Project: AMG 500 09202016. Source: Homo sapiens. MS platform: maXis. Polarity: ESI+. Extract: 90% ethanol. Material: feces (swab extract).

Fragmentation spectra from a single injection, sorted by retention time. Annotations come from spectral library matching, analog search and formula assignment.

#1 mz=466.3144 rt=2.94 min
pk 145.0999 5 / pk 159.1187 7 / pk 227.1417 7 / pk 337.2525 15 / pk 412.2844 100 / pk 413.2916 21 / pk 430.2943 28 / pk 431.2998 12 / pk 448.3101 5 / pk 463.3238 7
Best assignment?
Formula C26H43NO6, ion [M+H]+. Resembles glycocholic acid (CC(CCC(=O)NCC(=O)O)C1CCC2C3C(O)CC4CC(O)CCC4(C)C3CC(O)C12C) but not peak for peak; possibly an isomer.
Peaks: 227.1417 C16H19O+ | 337.2525 C24H33O+ | 412.2844 C26H38NO3+ | 413.2916 C26H39NO3+• | 430.2943 C26H40NO4+

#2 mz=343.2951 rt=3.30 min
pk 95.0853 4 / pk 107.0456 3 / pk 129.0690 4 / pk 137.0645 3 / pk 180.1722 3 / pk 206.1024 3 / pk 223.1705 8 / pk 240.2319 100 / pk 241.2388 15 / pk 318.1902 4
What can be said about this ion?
Ion formula C19H39N2O3+; adduct and structure open. Estimated probability 0.99.
Peaks: 240.2319 C15H30NO+

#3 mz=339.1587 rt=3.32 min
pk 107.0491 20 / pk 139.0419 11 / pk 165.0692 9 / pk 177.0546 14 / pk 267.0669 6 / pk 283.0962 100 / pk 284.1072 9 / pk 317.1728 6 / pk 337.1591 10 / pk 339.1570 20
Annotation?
Ion formula C21H23O4+; adduct and structure open. Estimated probability 0.96.
Peaks: 107.0491 C7H7O+ | 165.0692 C13H9+ | 177.0546 C10H9O3+ | 283.0962 C17H15O4+ | 339.1570 C21H23O4+ precursor

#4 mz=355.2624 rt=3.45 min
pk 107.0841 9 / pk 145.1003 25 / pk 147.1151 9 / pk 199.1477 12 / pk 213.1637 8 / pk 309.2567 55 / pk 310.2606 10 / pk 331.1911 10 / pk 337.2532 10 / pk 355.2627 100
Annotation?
Ion formula C24H35O2+; adduct and structure open. Likely class: Steroids and steroid derivatives. Estimated probability 1.00.
Peaks: 145.1003 C11H13+ | 199.1477 C15H19+ | 213.1637 C16H21+ | 309.2567 C23H33+ | 337.2532 C24H33O+ | 355.2627 C24H35O2+ precursor

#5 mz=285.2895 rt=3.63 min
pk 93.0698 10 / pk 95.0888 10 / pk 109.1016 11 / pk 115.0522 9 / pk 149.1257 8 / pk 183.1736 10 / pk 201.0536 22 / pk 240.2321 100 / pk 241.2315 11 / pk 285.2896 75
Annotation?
Likely formula C17H36N2O ([M+H]+, ion C17H37N2O+). Estimated probability 0.92.
Peaks: 93.0698 C7H9+ | 109.1016 C8H13+ | 183.1736 C12H23O+ | 240.2321 C15H30NO+ | 285.2896 C17H37N2O+ precursor
Possible structures for C17H36N2O [M+H]+ (probability): N-[3-(Dimethylamino)propyl]dodecanamide, CCCCCCCCCCCC(=O)NCCCN(C)C: 23% | other: 77%

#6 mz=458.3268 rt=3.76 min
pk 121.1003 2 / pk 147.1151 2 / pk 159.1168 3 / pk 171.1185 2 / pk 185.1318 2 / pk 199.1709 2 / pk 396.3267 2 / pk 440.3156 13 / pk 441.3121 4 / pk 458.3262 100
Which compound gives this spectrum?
Ion formula C28H44NO4+; adduct and structure open. Estimated probability 0.95.
Peaks: 121.1003 C9H13+ | 159.1168 C12H15+ | 185.1318 C14H17+ | 396.3267 C27H42NO+ | 440.3156 C28H42NO3+ | 458.3262 C28H44NO4+ precursor

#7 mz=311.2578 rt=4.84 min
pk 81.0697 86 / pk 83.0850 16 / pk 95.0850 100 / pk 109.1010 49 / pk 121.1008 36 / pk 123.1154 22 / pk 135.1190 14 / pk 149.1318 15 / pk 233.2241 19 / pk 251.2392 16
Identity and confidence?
Ion formula C19H35O3+; adduct and structure open. Estimated probability 1.00.
Peaks: 81.0697 C6H9+ | 83.0850 C6H11+ | 95.0850 C7H11+ | 109.1010 C8H13+ | 121.1008 C9H13+ | 149.1318 C11H17+

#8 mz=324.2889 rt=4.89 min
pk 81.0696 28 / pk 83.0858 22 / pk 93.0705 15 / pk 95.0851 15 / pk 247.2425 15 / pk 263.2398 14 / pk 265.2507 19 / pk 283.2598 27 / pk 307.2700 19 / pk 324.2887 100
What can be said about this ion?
Ion formula C20H38NO2+; adduct and structure open. Estimated probability 0.99.
Peaks: 81.0696 C6H9+ | 83.0858 C6H11+ | 93.0705 C7H9+ | 95.0851 C7H11+ | 247.2425 C18H31+ | 265.2507 C18H33O+ | 324.2887 C20H38NO2+ precursor

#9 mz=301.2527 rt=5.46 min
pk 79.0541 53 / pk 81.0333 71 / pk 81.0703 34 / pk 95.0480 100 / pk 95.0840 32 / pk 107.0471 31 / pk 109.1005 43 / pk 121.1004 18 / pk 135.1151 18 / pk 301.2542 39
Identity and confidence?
Ion formula C21H33O+; adduct and structure open. Estimated probability 0.98.
Peaks: 79.0541 C6H7+ | 81.0333 C5H5O+ | 81.0703 C6H9+ | 95.0480 C6H7O+ | 109.1005 C8H13+ | 121.1004 C9H13+ | 301.2542 C21H33O+ precursor

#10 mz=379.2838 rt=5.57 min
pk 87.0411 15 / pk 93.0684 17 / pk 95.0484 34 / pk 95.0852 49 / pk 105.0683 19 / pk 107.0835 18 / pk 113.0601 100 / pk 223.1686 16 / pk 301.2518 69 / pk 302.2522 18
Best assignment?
Ion formula C23H39O4+; adduct and structure open. Estimated probability 0.96.
Peaks: 95.0484 C6H7O+ | 95.0852 C7H11+ | 113.0601 C6H9O2+ | 223.1686 C14H23O2+ | 301.2518 C21H33O+

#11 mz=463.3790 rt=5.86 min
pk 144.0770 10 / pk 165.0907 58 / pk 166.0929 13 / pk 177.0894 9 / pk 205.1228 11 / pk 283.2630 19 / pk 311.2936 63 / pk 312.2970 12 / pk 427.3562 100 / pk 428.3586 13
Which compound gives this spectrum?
Likely formula C29H50O4 ([M+H]+, ion C29H51O4+). Estimated probability 0.95.
Peaks: 165.0907 C10H13O2+ | 177.0894 C11H13O2+ | 205.1228 C13H17O2+ | 283.2630 C18H35O2+ | 311.2936 C20H39O2+ | 427.3562 C29H47O2+
Possible structures for C29H50O4 [M+H]+ (probability): Cc1c(C)c2c(c(C)c1O)CCC(C)(CCCC(C)CCCC(C)(O)CCCC(C)(C)O)O2: 11% | Cc1c(C)c2c(c(C)c1O)CC(OO)C(C)(CCCC(C)CCCC(C)CCCC(C)C)O2: 3% | other: 86%

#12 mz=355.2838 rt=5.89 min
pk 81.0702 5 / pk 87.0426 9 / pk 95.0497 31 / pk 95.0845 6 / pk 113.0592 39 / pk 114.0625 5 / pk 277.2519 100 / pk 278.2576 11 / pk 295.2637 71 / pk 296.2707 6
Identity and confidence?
Likely formula C21H38O4 ([M+H]+, ion C21H39O4+). Estimated probability 0.96.
Peaks: 81.0702 C6H9+ | 95.0497 C6H7O+ | 95.0845 C7H11+ | 113.0592 C6H9O2+ | 277.2519 C19H33O+ | 295.2637 C19H35O2+
Possible structures for C21H38O4 [M+H]+ (probability): Persenone B, CCCCCCCCCCCCCC=CC(=O)CC(O)COC(C)=O: 37% | C=CCCCCCCCC(O)C1CC(OC(C)=O)C(CCCCC)O1: 3% | other: 60%

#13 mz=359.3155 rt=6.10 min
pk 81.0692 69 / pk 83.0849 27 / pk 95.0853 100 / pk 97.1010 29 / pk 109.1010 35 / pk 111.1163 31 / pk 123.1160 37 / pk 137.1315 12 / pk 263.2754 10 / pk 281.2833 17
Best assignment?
Likely formula C21H42O4 ([M+H]+, ion C21H43O4+). Estimated probability 0.98.
Peaks: 81.0692 C6H9+ | 83.0849 C6H11+ | 95.0853 C7H11+ | 97.1010 C7H13+ | 109.1010 C8H13+ | 111.1163 C8H15+ | 123.1160 C9H15+ | 137.1315 C10H17+ | 281.2833 C19H37O+
Possible structures for C21H42O4 [M+H]+ (probability): CCCCCCCCCCCCCCCC(O)CC(O)COC(C)=O (in silico): 15% | other: 85%

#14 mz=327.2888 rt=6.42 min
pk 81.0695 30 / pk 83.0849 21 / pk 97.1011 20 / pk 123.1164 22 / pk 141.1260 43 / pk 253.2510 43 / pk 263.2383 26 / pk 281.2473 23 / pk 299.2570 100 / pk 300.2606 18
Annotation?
Likely formula C20H38O3 ([M+H]+, ion C20H39O3+). Estimated probability 0.97.
Peaks: 81.0695 C6H9+ | 83.0849 C6H11+ | 97.1011 C7H13+ | 123.1164 C9H15+ | 141.1260 C9H17O+ | 253.2510 C17H33O+ | 281.2473 C18H33O2+ | 299.2570 C18H35O3+
Possible structures for C20H38O3 [M+H]+ (probability): ethyl 10-oxooctadecanoate, CCCCCCCCC(=O)CCCCCCCCC(=O)OCC: 25% | other: 75%

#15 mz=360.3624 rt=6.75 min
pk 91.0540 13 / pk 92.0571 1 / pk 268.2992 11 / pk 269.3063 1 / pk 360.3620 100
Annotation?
Cetalkonium, CCCCCCCCCCCCCCCC[N+](C)(C)Cc1ccccc1 or a close isomer (C25H46N, [M]+). Likely class: Benzene and substituted derivatives. Estimated probability 0.97.
Peaks: 91.0540 C7H7+ | 268.2992 C18H38N+ | 360.3620 C25H46N+ precursor
Possible structures for C25H46N [M]+ (probability): Cetalkonium, CCCCCCCCCCCCCCCC[N+](C)(C)Cc1ccccc1: 97% | other: 3%

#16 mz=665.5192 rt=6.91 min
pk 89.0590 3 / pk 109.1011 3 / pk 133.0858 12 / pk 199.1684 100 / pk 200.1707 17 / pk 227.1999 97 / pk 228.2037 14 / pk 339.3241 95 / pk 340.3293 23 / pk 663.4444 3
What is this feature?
Ion formula C36H73O10+; adduct and structure open. Estimated probability 0.92.
Peaks: 199.1684 C12H23O2+ | 227.1999 C14H27O2+ | 339.3241 C22H43O2+

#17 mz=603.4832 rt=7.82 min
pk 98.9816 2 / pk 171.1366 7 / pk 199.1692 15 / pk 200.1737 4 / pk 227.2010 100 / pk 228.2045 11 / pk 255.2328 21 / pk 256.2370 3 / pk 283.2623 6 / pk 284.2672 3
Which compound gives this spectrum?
Ion formula C34H67O8+; adduct and structure open. This ion alone may not settle the call. Estimated probability 0.95.
Peaks: 171.1366 C10H19O2+ | 199.1692 C12H23O2+ | 227.2010 C14H27O2+ | 283.2623 C18H35O2+

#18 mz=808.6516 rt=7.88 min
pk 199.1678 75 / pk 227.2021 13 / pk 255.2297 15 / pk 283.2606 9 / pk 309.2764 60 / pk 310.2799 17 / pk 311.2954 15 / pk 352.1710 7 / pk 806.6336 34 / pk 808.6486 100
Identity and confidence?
No annotation.

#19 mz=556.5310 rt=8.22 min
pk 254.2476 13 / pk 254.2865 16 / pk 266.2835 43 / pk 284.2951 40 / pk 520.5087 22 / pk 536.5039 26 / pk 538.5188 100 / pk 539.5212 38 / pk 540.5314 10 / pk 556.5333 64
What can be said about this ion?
Tentative: Cer 34:0;O3 (C34H69NO4, [M+H]+).
Peaks: 254.2476 C16H32NO+ | 266.2835 C18H36N+ | 284.2951 C18H38NO+ | 520.5087 C34H66NO2+ | 538.5188 C34H68NO3+ | 556.5333 C34H70NO4+ precursor

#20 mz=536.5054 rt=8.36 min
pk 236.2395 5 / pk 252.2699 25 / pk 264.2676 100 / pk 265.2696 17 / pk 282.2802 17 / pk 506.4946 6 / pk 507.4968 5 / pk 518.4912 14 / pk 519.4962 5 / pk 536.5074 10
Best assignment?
Head-group and chain ions give ceramide: Cer 18:1;O2/16:1, C34H65NO3, [M+H]+. Double-bond positions are not determined.
Peaks: 264.2676 C18H34N+ | 518.4912 C34H64NO2+ | 536.5074 C34H66NO3+ precursor

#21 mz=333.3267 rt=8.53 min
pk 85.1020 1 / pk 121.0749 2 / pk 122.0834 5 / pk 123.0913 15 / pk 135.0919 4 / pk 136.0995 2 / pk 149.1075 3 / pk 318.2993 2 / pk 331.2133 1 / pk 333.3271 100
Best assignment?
Ion formula C22H41N2+; adduct and structure open. Estimated probability 0.99.
Peaks: 121.0749 C7H9N2+ | 122.0834 C7H10N2+• | 123.0913 C7H11N2+ | 135.0919 C8H11N2+ | 136.0995 C8H12N2+• | 149.1075 C9H13N2+ | 333.3271 C22H41N2+ precursor
Possible structures for C22H41N2 [M]+ (probability): N,N-dimethyl-1-pentadecylpyridin-1-ium-4-amine, CCCCCCCCCCCCCCC[n+]1ccc(N(C)C)cc1: 30% | other: 70%

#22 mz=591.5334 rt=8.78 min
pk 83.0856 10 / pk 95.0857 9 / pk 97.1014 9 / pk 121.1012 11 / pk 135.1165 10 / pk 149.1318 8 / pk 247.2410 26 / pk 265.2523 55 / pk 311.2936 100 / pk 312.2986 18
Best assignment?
Ion formula C38H71O4+; adduct and structure open. Likely class: Fatty Acyls. Estimated probability 0.94.
Peaks: 83.0856 C6H11+ | 95.0857 C7H11+ | 97.1014 C7H13+ | 121.1012 C9H13+ | 135.1165 C10H15+ | 149.1318 C11H17+ | 247.2410 C18H31+ | 265.2523 C18H33O+ | 311.2936 C20H39O2+

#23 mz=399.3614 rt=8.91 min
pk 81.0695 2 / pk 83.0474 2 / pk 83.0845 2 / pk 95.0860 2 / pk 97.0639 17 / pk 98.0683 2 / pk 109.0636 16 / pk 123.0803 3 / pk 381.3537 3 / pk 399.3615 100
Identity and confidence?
Likely formula C28H46O ([M+H]+, ion C28H47O+). Estimated probability 0.90.
Peaks: 81.0695 C6H9+ | 83.0845 C6H11+ | 95.0860 C7H11+ | 97.0639 C6H9O+ | 109.0636 C7H9O+ | 123.0803 C8H11O+ | 399.3615 C28H47O+ precursor
Possible structures for C28H46O [M+H]+ (probability): campest-4-en-3-one, CC(C)C(C)CCC(C)C1CCC2C3CCC4=CC(=O)CCC4(C)C3CCC12C: 30% | CCC(C)CCCC(C)C1CCC2C3CCC4=CC(=O)CCC4(C)C3CCC12C: 7% | CCC(CCCC1CCC2C3CCC4=CC(=O)CCC4(C)C3CCC12C)C(C)C: 4% | CC(C)CCCC(C)C1CCC2C3C(C)CC4=CC(=O)CCC4(C)C3CCC12C: 3% | other: 56%

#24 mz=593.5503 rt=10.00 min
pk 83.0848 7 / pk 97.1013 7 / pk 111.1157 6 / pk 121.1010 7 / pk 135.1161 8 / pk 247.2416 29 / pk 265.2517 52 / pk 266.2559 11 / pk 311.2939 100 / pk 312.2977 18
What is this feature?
Ion formula C38H73O4+; adduct and structure open. Likely class: Fatty Acyls. Estimated probability 0.99.
Peaks: 83.0848 C6H11+ | 97.1013 C7H13+ | 111.1157 C8H15+ | 121.1010 C9H13+ | 135.1161 C10H15+ | 247.2416 C18H31+ | 265.2517 C18H33O+ | 311.2939 C20H39O2+

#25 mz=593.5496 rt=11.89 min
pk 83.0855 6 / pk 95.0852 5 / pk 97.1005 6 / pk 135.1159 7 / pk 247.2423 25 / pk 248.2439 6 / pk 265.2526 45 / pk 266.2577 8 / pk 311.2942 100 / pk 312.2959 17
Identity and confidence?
Ion formula C38H73O4+; adduct and structure open. Estimated probability 0.99.
Peaks: 83.0855 C6H11+ | 95.0852 C7H11+ | 97.1005 C7H13+ | 135.1159 C10H15+ | 247.2423 C18H31+ | 265.2526 C18H33O+ | 311.2942 C20H39O2+
